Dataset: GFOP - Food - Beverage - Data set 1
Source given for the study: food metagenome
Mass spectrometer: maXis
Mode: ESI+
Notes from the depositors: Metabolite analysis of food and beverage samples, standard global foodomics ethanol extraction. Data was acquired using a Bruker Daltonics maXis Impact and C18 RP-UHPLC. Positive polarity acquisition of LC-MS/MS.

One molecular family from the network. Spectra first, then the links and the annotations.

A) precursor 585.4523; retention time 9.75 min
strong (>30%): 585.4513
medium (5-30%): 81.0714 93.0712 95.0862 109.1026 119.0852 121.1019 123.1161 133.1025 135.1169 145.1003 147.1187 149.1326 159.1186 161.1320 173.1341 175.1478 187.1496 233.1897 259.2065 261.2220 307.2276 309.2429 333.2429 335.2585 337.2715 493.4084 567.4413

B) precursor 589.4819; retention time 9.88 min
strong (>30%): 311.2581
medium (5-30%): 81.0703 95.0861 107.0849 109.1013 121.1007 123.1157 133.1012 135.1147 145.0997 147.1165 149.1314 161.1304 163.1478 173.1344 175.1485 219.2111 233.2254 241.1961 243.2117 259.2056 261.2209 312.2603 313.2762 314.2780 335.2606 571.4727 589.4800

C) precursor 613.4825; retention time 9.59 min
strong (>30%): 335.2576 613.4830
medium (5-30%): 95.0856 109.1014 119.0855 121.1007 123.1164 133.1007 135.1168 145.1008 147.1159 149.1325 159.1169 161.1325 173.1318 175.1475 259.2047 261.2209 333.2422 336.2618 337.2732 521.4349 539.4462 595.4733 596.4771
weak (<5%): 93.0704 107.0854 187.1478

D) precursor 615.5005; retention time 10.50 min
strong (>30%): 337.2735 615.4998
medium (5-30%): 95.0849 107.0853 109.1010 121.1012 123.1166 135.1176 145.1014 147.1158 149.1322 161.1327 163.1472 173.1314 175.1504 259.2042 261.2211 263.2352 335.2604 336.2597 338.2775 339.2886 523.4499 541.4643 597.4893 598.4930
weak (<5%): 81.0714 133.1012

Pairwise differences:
C to D: +2.0179, +H2
B to C: +24.0006, +C2
A to C: +28.0303, +C2H4

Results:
D: Best ion formula, uncertain: C39H67O5+.
C: C39H65O5+; most likely C39H64O5 as [M+H]+. No structure assigned. Likely class: Glycerolipids.
B: C37H65O5+; most likely C37H64O5 as [M+H]+. No structure assigned. Likely class: Glycerolipids.
A: Best ion formula, uncertain: C37H61O5+.
